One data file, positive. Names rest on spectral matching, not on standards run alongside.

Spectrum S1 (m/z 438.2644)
+++ [25-100%]:
420.2540 [C27H34NO3+ loss of H2O] 438.2633 [C27H36NO4+ (precursor)]
++ [5-25%]:
56.9215 72.0333 103.0543 [C8H7+] 156.0444 [C10H6NO+] 290.2105
What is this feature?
The ion is C27H36NO4+. Estimated probability 0.99. Eluted at 4.7 min.

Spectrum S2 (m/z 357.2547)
+++ [25-100%]:
187.1229 [C12H15N2+ loss of C10H18O2] 339.2440 [C22H31N2O+ loss of H2O] 357.2540 [C22H33N2O2+ (precursor)]
What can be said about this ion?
The ion is C22H33N2O2+. Estimated probability 0.92. Eluted at 6.6 min.

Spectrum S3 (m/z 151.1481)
+++ [25-100%]:
81.0703 [C6H9+ loss of C5H10] 95.0856 [C7H11+ loss of C4H8] 109.1016 [C8H13+ loss of C3H6]
++ [5-25%]:
67.0546 [C5H7+ loss of C6H12] 68.9432 91.0539 93.0703 [C7H9+ loss of C4H10] 107.0855 [C8H11+ loss of C3H8] 109.0647 123.1170 [C9H15+ loss of C2H4] 128.0194 133.1014 151.1483 [C11H19+ (precursor)]
Best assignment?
The ion is C11H19+. Estimated probability 1.00. Eluted at 7.1 min.

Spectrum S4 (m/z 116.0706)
+++ [25-100%]:
70.0655 [C4H8N+ loss of CH2O2]
++ [5-25%]:
98.0965 116.0707 [C5H10NO2+ (precursor)]
+ [0-5%]:
71.0688 98.0713
What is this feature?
The ion is C5H10NO2+. Estimated probability 1.00. Eluted at 0.3 min.

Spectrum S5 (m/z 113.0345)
+++ [25-100%]:
70.0291 [C3H4NO+ loss of HNCO] 113.0346 [C4H5N2O2+ (precursor)]
++ [5-25%]:
72.9374 90.9477 95.0240 [C4H3N2O+ loss of H2O] 96.0080 [C4H2NO2+ loss of NH3]
+ [0-5%]:
56.9653 69.0451 [C3H5N2+ loss of CO2] 70.0655 94.0399 95.0605 108.9583
Best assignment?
Level 2: Uracil | C4H4N2O2 | [M+H]+ | O=c1cc[nH]c(=O)[nH]1. Eluted at 0.3 min.

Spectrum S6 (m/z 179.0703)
+++ [25-100%]:
147.0442 [C9H7O2+ loss of CH4O]
++ [5-25%]:
56.9652 95.0492 [C6H7O+ loss of C4H4O2] 119.0493 [C8H7O+ loss of C2H4O2] 133.1011 137.0964
+ [0-5%]:
81.0701 91.0542 [C7H7+ loss of C3H4O3] 97.9915 119.0856 121.1006 137.0597 [C8H9O2+ loss of C2H2O] 148.0474 179.0695 [C10H11O3+ (precursor)]
What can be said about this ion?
The ion is C10H11O3+. Likely class: Cinnamic acids and derivatives. Estimated probability 1.00. Eluted at 3.8 min.

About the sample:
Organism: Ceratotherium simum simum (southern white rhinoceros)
Mass spectrometer: Q Exactive
Sex: female
Setting: zoo
Method: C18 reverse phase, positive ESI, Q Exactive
Health: healthy
Extract: methanol-water (1:1)
Material: feces
Latitude and longitude as deposited: 32.88 N, 117.23 W
Data set: SD Zoo - Rhino fecal samples 2019
Accession: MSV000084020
